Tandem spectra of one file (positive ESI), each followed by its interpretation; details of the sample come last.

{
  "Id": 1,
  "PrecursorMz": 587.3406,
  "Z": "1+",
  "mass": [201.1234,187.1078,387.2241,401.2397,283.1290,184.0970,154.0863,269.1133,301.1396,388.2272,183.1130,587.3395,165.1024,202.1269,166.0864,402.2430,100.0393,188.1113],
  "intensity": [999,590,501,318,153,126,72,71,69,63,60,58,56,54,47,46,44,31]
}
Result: Level 2: desmethylenylnocardamine | C26H46N6O9 | [M+H]+ | O=C1CCC(=O)N(O)CCCCCNC(=O)CCC(=O)N(O)CCCCNC(=O)CCC(=O)N(O)CCCCCN1. tR 2.7 min.
Peak formulas, by exact mass: m/z 100.0393 C4H6NO2+ | m/z 154.0863 C8H12NO2+ | m/z 165.1024 C9H13N2O+ | m/z 166.0864 C9H12NO2+ | m/z 183.1130 C9H15N2O2+ | m/z 184.0970 C9H14NO3+ | m/z 187.1078 C8H15N2O3+ | m/z 269.1133 C12H17N2O5+ | m/z 283.1290 C13H19N2O5+ | m/z 301.1396 C13H21N2O6+ | m/z 387.2241 C17H31N4O6+ | m/z 401.2397 C18H33N4O6+ (C8H14N2O3 lost) | m/z 587.3395 C26H47N6O9+ (precursor)

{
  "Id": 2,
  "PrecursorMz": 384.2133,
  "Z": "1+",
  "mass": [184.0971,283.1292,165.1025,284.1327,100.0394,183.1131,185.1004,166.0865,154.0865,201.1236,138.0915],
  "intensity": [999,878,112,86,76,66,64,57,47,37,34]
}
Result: Level 3: related to the [M+H]+ ion of Bisucaberin, O=C1CCC(=O)N(O)CCCCCNC(=O)CCC(=O)N(O)CCCCCN1, with -H3N (-17.0265 Da). Ion formula C18H30N3O6+. The formula is firmer than the structure. tR 2.6 min.
Peak formulas, by exact mass: m/z 100.0394 C4H6NO2+ | m/z 138.0915 C8H12NO+ | m/z 154.0865 C8H12NO2+ | m/z 165.1025 C9H13N2O+ | m/z 166.0865 C9H12NO2+ | m/z 183.1131 C9H15N2O2+ | m/z 184.0971 C9H14NO3+ | m/z 283.1292 C13H19N2O5+ (C5H11NO lost)

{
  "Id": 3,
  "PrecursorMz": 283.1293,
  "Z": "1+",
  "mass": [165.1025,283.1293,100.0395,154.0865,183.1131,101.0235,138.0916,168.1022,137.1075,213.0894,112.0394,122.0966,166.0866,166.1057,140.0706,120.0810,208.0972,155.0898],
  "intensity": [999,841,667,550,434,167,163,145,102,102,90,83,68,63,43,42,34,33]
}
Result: Ion formula C13H19N2O5+; adduct and structure open. (p = 0.97). tR 2.6 min.
Peak formulas, by exact mass: m/z 100.0395 C4H6NO2+ (C9H13NO3 lost) | m/z 101.0235 C4H5O3+ (C9H14N2O2 lost) | m/z 112.0394 C5H6NO2+ (C8H13NO3 lost) | m/z 120.0810 C8H10N+ (C5H9NO5 lost) | m/z 122.0966 C8H12N+ (C5H7NO5 lost) | m/z 137.1075 C8H13N2+ (C5H6O5 lost) | m/z 138.0916 C8H12NO+ (C5H7NO4 lost) | m/z 140.0706 C7H10NO2+ (C6H9NO3 lost) | m/z 154.0865 C8H12NO2+ (C5H7NO3 lost) | m/z 165.1025 C9H13N2O+ (C4H6O4 lost) | m/z 166.0866 C9H12NO2+ (C4H7NO3 lost) | m/z 168.1022 C9H14NO2+ (C4H5NO3 lost) | m/z 183.1131 C9H15N2O2+ (C4H4O3 lost) | m/z 283.1293 C13H19N2O5+ (precursor)

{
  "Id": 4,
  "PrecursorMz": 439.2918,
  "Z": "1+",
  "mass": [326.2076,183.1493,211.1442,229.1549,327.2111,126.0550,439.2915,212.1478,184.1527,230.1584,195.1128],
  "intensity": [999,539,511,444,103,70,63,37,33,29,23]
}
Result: C22H39N4O5+; most likely C22H38N4O5 as [M+H]+. No structure assigned. Class: Polypeptides. (p = 1.00). tR 2.9 min.
Peak formulas, by exact mass: m/z 126.0550 C6H8NO2+ | m/z 183.1493 C10H19N2O+ | m/z 211.1442 C11H19N2O2+ | m/z 229.1549 C11H21N2O3+ | m/z 326.2076 C16H28N3O4+ (C6H11NO lost) | m/z 439.2915 C22H39N4O5+ (precursor)
Ranked candidates for C22H38N4O5 [M+H]+: CC(C)CC(N)C(=O)N1CCCC1C(=O)N1CCCC1C(=O)NC(CC(C)C)C(=O)O 9% | CCC(C)C(N)C(=O)N1CCCC1C(=O)N1CCCC1C(=O)NC(CC(C)C)C(=O)O (in silico) 7% | CCC(C)C(NC(=O)C1CCCN1C(=O)C1CCCN1C(=O)C(N)CC(C)C)C(=O)O (in silico) 4% | CCC(C)C(N)C(=O)N1CCCC1C(=O)N1CCCC1C(=O)NC(C(=O)O)C(C)CC (in silico) 4% | something else 76%

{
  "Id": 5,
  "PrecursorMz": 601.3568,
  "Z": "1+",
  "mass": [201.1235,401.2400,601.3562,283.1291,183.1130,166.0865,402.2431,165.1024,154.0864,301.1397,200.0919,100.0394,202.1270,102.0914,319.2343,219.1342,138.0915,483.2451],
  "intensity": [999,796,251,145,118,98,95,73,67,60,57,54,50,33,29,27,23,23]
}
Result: C27H48N6O9, seen as [M+H]+. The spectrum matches deferrioxamine E, C1(=O)CCC(=O)N(O)CCCCCNC(=O)CCC(=O)N(O)CCCCCNC(=O)CCC(=O)N(O)CCCCCN1 (MSI level 2). Class: Phenylpropanoids and polyketides > Macrolactams. tR 3.1 min.
Peak formulas, by exact mass: m/z 100.0394 C4H6NO2+ | m/z 102.0914 C5H12NO+ | m/z 138.0915 C8H12NO+ | m/z 154.0864 C8H12NO2+ | m/z 165.1024 C9H13N2O+ | m/z 166.0865 C9H12NO2+ | m/z 183.1130 C9H15N2O2+ | m/z 219.1342 C9H19N2O4+ | m/z 283.1291 C13H19N2O5+ | m/z 301.1397 C13H21N2O6+ | m/z 319.2343 C14H31N4O4+ | m/z 401.2400 C18H33N4O6+ | m/z 483.2451 C22H35N4O8+ (C5H14N2O lost) | m/z 601.3562 C27H49N6O9+ (precursor)

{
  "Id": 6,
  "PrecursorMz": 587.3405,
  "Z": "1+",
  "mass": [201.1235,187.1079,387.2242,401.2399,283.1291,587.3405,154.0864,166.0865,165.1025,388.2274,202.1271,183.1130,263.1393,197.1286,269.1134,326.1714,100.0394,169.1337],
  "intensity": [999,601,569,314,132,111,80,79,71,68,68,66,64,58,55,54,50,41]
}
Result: Neutral formula C26H46N6O9 ([M+H]+); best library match desmethylenylnocardamine, SMILES O=C1CCC(=O)N(O)CCCCCNC(=O)CCC(=O)N(O)CCCCNC(=O)CCC(=O)N(O)CCCCCN1. Compound class: Phenylpropanoids and polyketides > Macrolactams. tR 3.0 min.
Peak formulas, by exact mass: m/z 100.0394 C4H6NO2+ | m/z 154.0864 C8H12NO2+ | m/z 165.1025 C9H13N2O+ | m/z 166.0865 C9H12NO2+ | m/z 183.1130 C9H15N2O2+ | m/z 187.1079 C8H15N2O3+ | m/z 269.1134 C12H17N2O5+ | m/z 283.1291 C13H19N2O5+ | m/z 387.2242 C17H31N4O6+ | m/z 401.2399 C18H33N4O6+ (C8H14N2O3 lost) | m/z 587.3405 C26H47N6O9+ (precursor)

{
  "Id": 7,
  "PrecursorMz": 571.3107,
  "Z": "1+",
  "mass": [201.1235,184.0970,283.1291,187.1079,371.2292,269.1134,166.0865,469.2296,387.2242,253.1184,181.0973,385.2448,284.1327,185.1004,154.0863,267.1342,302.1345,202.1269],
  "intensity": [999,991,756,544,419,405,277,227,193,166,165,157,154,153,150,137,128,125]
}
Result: C25H43N6O9+; most likely C25H42N6O9 as [M+H]+. No structure assigned. Class: Macrolactams. (p = 0.96). tR 2.8 min.
Peak formulas, by exact mass: m/z 154.0863 C8H12NO2+ | m/z 166.0865 C9H12NO2+ | m/z 181.0973 C9H13N2O2+ | m/z 184.0970 C9H14NO3+ | m/z 187.1079 C8H15N2O3+ | m/z 253.1184 C12H17N2O4+ | m/z 267.1342 C13H19N2O4+ | m/z 269.1134 C12H17N2O5+ | m/z 283.1291 C13H19N2O5+ | m/z 302.1345 C12H20N3O6+ | m/z 371.2292 C17H31N4O5+ | m/z 385.2448 C18H33N4O5+ (C7H10N2O4 lost) | m/z 387.2242 C17H31N4O6+ (C8H12N2O3 lost) | m/z 469.2296 C21H33N4O8+ (C4H10N2O lost)

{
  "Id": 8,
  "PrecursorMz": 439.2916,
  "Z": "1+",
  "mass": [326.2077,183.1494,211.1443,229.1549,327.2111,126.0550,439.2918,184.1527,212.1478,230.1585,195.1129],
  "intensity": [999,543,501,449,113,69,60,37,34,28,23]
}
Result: C22H39N4O5+; most likely C22H38N4O5 as [M+H]+. No structure assigned. Class: Polypeptides. (p = 1.00). tR 2.8 min.
Peak formulas, by exact mass: m/z 126.0550 C6H8NO2+ | m/z 183.1494 C10H19N2O+ | m/z 211.1443 C11H19N2O2+ | m/z 229.1549 C11H21N2O3+ | m/z 326.2077 C16H28N3O4+ (C6H11NO lost) | m/z 439.2918 C22H39N4O5+ (precursor)
Ranked candidates for C22H38N4O5 [M+H]+: CC(C)CC(N)C(=O)N1CCCC1C(=O)N1CCCC1C(=O)NC(CC(C)C)C(=O)O 9% | CCC(C)C(N)C(=O)N1CCCC1C(=O)N1CCCC1C(=O)NC(CC(C)C)C(=O)O (in silico) 7% | CCC(C)C(NC(=O)C1CCCN1C(=O)C1CCCN1C(=O)C(N)CC(C)C)C(=O)O (in silico) 4% | CCC(C)C(N)C(=O)N1CCCC1C(=O)N1CCCC1C(=O)NC(C(=O)O)C(C)CC (in silico) 4% | something else 76%

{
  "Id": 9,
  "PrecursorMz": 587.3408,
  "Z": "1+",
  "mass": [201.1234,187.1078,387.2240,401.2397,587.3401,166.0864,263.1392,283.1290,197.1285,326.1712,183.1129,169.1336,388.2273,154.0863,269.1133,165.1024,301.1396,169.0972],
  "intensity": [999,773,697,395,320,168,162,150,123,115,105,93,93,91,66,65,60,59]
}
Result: [M+H]+, C26H46N6O9, O=C1CCC(=O)N(O)CCCCCNC(=O)CCC(=O)N(O)CCCCNC(=O)CCC(=O)N(O)CCCCCN1, desmethylenylnocardamine [level 2]. tR 2.9 min.
Peak formulas, by exact mass: m/z 154.0863 C8H12NO2+ | m/z 165.1024 C9H13N2O+ | m/z 166.0864 C9H12NO2+ | m/z 169.0972 C8H13N2O2+ | m/z 183.1129 C9H15N2O2+ | m/z 187.1078 C8H15N2O3+ | m/z 269.1133 C12H17N2O5+ | m/z 283.1290 C13H19N2O5+ | m/z 301.1396 C13H21N2O6+ | m/z 387.2240 C17H31N4O6+ | m/z 401.2397 C18H33N4O6+ (C8H14N2O3 lost) | m/z 587.3401 C26H47N6O9+ (precursor)

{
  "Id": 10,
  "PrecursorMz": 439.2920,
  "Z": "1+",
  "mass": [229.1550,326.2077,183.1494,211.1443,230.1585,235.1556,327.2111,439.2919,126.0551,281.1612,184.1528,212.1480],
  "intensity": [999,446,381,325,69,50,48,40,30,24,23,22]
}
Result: C22H39N4O5+; most likely C22H38N4O5 as [M+H]+. No structure assigned. (p = 0.99). tR 3.0 min.
Peak formulas, by exact mass: m/z 183.1494 C10H19N2O+ | m/z 211.1443 C11H19N2O2+ | m/z 229.1550 C11H21N2O3+ | m/z 235.1556 C12H19N4O+ | m/z 326.2077 C16H28N3O4+ (C6H11NO lost) | m/z 439.2919 C22H39N4O5+ (precursor)
Ranked candidates for C22H38N4O5 [M+H]+: CC(C)CC(N)C(=O)N1CCCC1C(=O)N1CCCC1C(=O)NC(CC(C)C)C(=O)O 9% | CCC(C)C(N)C(=O)N1CCCC1C(=O)N1CCCC1C(=O)NC(CC(C)C)C(=O)O (in silico) 7% | CCC(C)C(NC(=O)C1CCCN1C(=O)C1CCCN1C(=O)C(N)CC(C)C)C(=O)O (in silico) 4% | CCC(C)C(N)C(=O)N1CCCC1C(=O)N1CCCC1C(=O)NC(C(=O)O)C(C)CC (in silico) 4% | something else 76%

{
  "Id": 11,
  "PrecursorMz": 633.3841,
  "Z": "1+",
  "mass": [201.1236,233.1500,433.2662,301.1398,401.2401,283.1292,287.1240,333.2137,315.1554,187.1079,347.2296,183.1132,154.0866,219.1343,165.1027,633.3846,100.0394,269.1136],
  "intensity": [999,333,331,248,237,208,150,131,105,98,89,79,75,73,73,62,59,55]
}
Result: C28H53N6O10+; most likely C28H52N6O10 as [M+H]+. No structure assigned. (p = 0.92). tR 2.7 min.
Peak formulas, by exact mass: m/z 100.0394 C4H6NO2+ | m/z 154.0866 C8H12NO2+ | m/z 165.1027 C9H13N2O+ | m/z 183.1132 C9H15N2O2+ | m/z 187.1079 C8H15N2O3+ | m/z 219.1343 C9H19N2O4+ | m/z 233.1500 C10H21N2O4+ | m/z 269.1136 C12H17N2O5+ | m/z 283.1292 C13H19N2O5+ | m/z 287.1240 C12H19N2O6+ | m/z 301.1398 C13H21N2O6+ | m/z 315.1554 C14H23N2O6+ | m/z 333.2137 C14H29N4O5+ | m/z 347.2296 C15H31N4O5+ | m/z 401.2401 C18H33N4O6+ | m/z 433.2662 C19H37N4O7+ | m/z 633.3846 C28H53N6O10+ (precursor)

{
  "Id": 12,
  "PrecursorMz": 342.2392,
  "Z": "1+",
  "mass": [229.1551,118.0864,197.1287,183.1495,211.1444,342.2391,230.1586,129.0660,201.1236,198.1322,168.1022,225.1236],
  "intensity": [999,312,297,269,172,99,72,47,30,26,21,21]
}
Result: Ion formula C17H32N3O4+; adduct and structure open. Class: Carboxylic acids and derivatives. Possibly formed in the source. (p = 1.00). tR 2.7 min.
Peak formulas, by exact mass: m/z 118.0864 C5H12NO2+ | m/z 129.0660 C5H9N2O2+ | m/z 183.1495 C10H19N2O+ (C7H13NO3 lost) | m/z 197.1287 C10H17N2O2+ (C7H15NO2 lost) | m/z 211.1444 C11H19N2O2+ (C6H13NO2 lost) | m/z 229.1551 C11H21N2O3+ (C6H11NO lost) | m/z 342.2391 C17H32N3O4+ (precursor)

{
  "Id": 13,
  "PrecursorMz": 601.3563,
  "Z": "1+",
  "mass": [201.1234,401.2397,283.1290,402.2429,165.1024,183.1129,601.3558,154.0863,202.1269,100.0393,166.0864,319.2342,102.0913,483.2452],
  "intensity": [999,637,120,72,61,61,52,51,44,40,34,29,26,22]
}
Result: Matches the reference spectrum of deferrioxamine E. Formula C27H48N6O9, ion [M+H]+, structure O=C1CCC(=O)N(O)CCCCCNC(=O)CCC(=O)N(O)CCCCCNC(=O)CCC(=O)N(O)CCCCCN1. tR 2.7 min.
Peak formulas, by exact mass: m/z 100.0393 C4H6NO2+ | m/z 102.0913 C5H12NO+ | m/z 154.0863 C8H12NO2+ | m/z 165.1024 C9H13N2O+ | m/z 166.0864 C9H12NO2+ | m/z 183.1129 C9H15N2O2+ | m/z 283.1290 C13H19N2O5+ | m/z 319.2342 C14H31N4O4+ | m/z 401.2397 C18H33N4O6+ | m/z 601.3558 C27H49N6O9+ (precursor)

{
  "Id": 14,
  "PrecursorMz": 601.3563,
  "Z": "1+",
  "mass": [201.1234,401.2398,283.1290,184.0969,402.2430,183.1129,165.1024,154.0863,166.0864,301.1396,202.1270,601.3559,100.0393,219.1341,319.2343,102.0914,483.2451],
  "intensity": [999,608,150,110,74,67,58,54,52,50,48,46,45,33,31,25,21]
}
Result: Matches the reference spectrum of deferrioxamine E. Formula C27H48N6O9, ion [M+H]+, structure O=C1CCC(=O)N(O)CCCCCNC(=O)CCC(=O)N(O)CCCCCNC(=O)CCC(=O)N(O)CCCCCN1. Compound class: Phenylpropanoids and polyketides / Macrolactams. tR 2.8 min.
Peak formulas, by exact mass: m/z 100.0393 C4H6NO2+ | m/z 102.0914 C5H12NO+ | m/z 154.0863 C8H12NO2+ | m/z 165.1024 C9H13N2O+ | m/z 166.0864 C9H12NO2+ | m/z 183.1129 C9H15N2O2+ | m/z 184.0969 C9H14NO3+ | m/z 219.1341 C9H19N2O4+ | m/z 283.1290 C13H19N2O5+ | m/z 301.1396 C13H21N2O6+ | m/z 319.2343 C14H31N4O4+ | m/z 401.2398 C18H33N4O6+ | m/z 601.3559 C27H49N6O9+ (precursor)

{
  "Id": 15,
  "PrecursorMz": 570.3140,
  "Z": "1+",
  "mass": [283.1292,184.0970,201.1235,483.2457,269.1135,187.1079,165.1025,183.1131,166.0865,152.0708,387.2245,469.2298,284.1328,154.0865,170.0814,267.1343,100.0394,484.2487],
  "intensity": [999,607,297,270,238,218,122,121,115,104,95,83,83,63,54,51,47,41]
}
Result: Ion formula C26H44N5O9+; adduct and structure open. Another ion of the same compound would help confirm this. (p = 0.94). tR 3.0 min.
Peak formulas, by exact mass: m/z 100.0394 C4H6NO2+ | m/z 152.0708 C8H10NO2+ | m/z 154.0865 C8H12NO2+ | m/z 165.1025 C9H13N2O+ | m/z 166.0865 C9H12NO2+ | m/z 170.0814 C8H12NO3+ | m/z 183.1131 C9H15N2O2+ | m/z 184.0970 C9H14NO3+ | m/z 187.1079 C8H15N2O3+ | m/z 267.1343 C13H19N2O4+ | m/z 269.1135 C12H17N2O5+ | m/z 283.1292 C13H19N2O5+ | m/z 387.2245 C17H31N4O6+ (C9H13NO3 lost) | m/z 469.2298 C21H33N4O8+ (C5H11NO lost) | m/z 483.2457 C22H35N4O8+ (C4H9NO lost)

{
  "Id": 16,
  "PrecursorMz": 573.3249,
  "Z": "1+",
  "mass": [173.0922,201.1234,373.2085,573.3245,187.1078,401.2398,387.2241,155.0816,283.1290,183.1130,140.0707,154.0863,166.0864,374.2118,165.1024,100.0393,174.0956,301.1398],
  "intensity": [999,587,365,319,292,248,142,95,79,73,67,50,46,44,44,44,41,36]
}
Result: C25H45N6O9+; most likely C25H44N6O9 as [M+H]+. No structure assigned. Class: Macrolactams. (p = 0.99). tR 2.6 min.
Peak formulas, by exact mass: m/z 100.0393 C4H6NO2+ | m/z 140.0707 C7H10NO2+ | m/z 154.0863 C8H12NO2+ | m/z 155.0816 C7H11N2O2+ | m/z 165.1024 C9H13N2O+ | m/z 166.0864 C9H12NO2+ | m/z 173.0922 C7H13N2O3+ | m/z 183.1130 C9H15N2O2+ | m/z 187.1078 C8H15N2O3+ | m/z 283.1290 C13H19N2O5+ | m/z 373.2085 C16H29N4O6+ | m/z 387.2241 C17H31N4O6+ (C8H14N2O3 lost) | m/z 401.2398 C18H33N4O6+ (C7H12N2O3 lost) | m/z 573.3245 C25H45N6O9+ (precursor)
Ranked candidates for C25H44N6O9 [M+H]+: O=C1CCC(=O)N(O)CCCCCNC(=O)CCC(=O)N(O)CCCCNC(=O)CCC(=O)N(O)CCCCN1 18% | O=C1CCC(=O)N(O)CCCCCNC(=O)CCC(=O)N(O)CCCNC(=O)CCC(=O)N(O)CCCCCN1 (in silico) 7% | something else 75%

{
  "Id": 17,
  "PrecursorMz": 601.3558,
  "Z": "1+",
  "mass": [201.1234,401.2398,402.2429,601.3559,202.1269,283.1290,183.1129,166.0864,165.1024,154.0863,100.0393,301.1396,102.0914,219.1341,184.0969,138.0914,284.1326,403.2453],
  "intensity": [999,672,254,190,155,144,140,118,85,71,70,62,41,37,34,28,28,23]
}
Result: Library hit: deferrioxamine E; C27H48N6O9; [M+H]+; O=C1CCC(=O)N(O)CCCCCNC(=O)CCC(=O)N(O)CCCCCNC(=O)CCC(=O)N(O)CCCCCN1. (Macrolactams). tR 3.0 min.
Peak formulas, by exact mass: m/z 100.0393 C4H6NO2+ | m/z 102.0914 C5H12NO+ | m/z 138.0914 C8H12NO+ | m/z 154.0863 C8H12NO2+ | m/z 165.1024 C9H13N2O+ | m/z 166.0864 C9H12NO2+ | m/z 183.1129 C9H15N2O2+ | m/z 219.1341 C9H19N2O4+ | m/z 283.1290 C13H19N2O5+ | m/z 301.1396 C13H21N2O6+ | m/z 401.2398 C18H33N4O6+ | m/z 601.3559 C27H49N6O9+ (precursor)

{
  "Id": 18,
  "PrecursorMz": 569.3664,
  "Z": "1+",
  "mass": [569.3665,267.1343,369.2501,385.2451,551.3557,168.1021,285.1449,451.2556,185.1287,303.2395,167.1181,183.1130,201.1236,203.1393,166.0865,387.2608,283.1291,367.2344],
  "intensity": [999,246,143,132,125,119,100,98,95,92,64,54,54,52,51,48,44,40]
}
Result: C27H49N6O7+; most likely C27H48N6O7 as [M+H]+. No structure assigned. (p = 0.93). tR 2.6 min.
Peak formulas, by exact mass: m/z 166.0865 C9H12NO2+ | m/z 167.1181 C9H15N2O+ | m/z 168.1021 C9H14NO2+ | m/z 183.1130 C9H15N2O2+ | m/z 185.1287 C9H17N2O2+ | m/z 203.1393 C9H19N2O3+ | m/z 267.1343 C13H19N2O4+ | m/z 283.1291 C13H19N2O5+ | m/z 285.1449 C13H21N2O5+ | m/z 303.2395 C14H31N4O3+ | m/z 367.2344 C18H31N4O4+ | m/z 369.2501 C18H33N4O4+ | m/z 385.2451 C18H33N4O5+ (C9H16N2O2 lost) | m/z 387.2608 C18H35N4O5+ (C9H14N2O2 lost) | m/z 451.2556 C22H35N4O6+ (C5H14N2O lost) | m/z 551.3557 C27H47N6O6+ (H2O lost) | m/z 569.3665 C27H49N6O7+ (precursor)

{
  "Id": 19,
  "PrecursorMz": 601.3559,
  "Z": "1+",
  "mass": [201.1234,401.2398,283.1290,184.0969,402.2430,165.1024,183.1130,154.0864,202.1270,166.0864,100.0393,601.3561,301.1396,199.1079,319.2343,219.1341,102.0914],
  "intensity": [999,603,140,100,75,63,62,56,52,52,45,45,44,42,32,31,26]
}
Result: Neutral formula C27H48N6O9 ([M+H]+); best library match deferrioxamine E, SMILES C1CCCN(O)C(=O)CCC(=O)NCCCCCN(O)C(=O)CCC(=O)NCCCCCN(O)C(=O)CCC(=O)NC1. tR 2.9 min.
Peak formulas, by exact mass: m/z 100.0393 C4H6NO2+ | m/z 102.0914 C5H12NO+ | m/z 154.0864 C8H12NO2+ | m/z 165.1024 C9H13N2O+ | m/z 166.0864 C9H12NO2+ | m/z 183.1130 C9H15N2O2+ | m/z 184.0969 C9H14NO3+ | m/z 219.1341 C9H19N2O4+ | m/z 283.1290 C13H19N2O5+ | m/z 301.1396 C13H21N2O6+ | m/z 319.2343 C14H31N4O4+ | m/z 401.2398 C18H33N4O6+ | m/z 601.3561 C27H49N6O9+ (precursor)

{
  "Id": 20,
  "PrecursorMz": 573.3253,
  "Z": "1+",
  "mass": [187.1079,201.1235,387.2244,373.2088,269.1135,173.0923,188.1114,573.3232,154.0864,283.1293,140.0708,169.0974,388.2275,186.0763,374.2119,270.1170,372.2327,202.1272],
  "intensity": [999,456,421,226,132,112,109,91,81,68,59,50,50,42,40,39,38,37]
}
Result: [M+H]+ of C25H44N6O9. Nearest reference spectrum 1,11,21-trihydroxy-1,6,11,16,21,26-hexazacyclohentriacontane-2,5,12,15,22,25-hexone, O=C1CCC(=O)N(O)CCCCCNC(=O)CCC(=O)N(O)CCCCNC(=O)CCC(=O)N(O)CCCCN1; the fit is partial, so an isomer is as likely. Compound class: Phenylpropanoids and polyketides > Macrolactams. tR 2.7 min.
Peak formulas, by exact mass: m/z 140.0708 C7H10NO2+ | m/z 154.0864 C8H12NO2+ | m/z 169.0974 C8H13N2O2+ | m/z 187.1079 C8H15N2O3+ | m/z 269.1135 C12H17N2O5+ | m/z 283.1293 C13H19N2O5+ | m/z 373.2088 C16H29N4O6+ | m/z 387.2244 C17H31N4O6+ (C8H14N2O3 lost) | m/z 573.3232 C25H45N6O9+ (precursor)

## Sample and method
Organism or sample type: Streptomyces sp. CF124
MS platform: Q Exactive
Preparation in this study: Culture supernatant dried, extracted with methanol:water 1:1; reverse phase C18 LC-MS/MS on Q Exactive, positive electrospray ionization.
Material: culture supernatant
Method: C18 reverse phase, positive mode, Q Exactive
Medium: R2A
Extract: methanol-water (1:1)
Strain: Streptomyces sp. CF124
Data set: Populus trees 153 microbial isolates
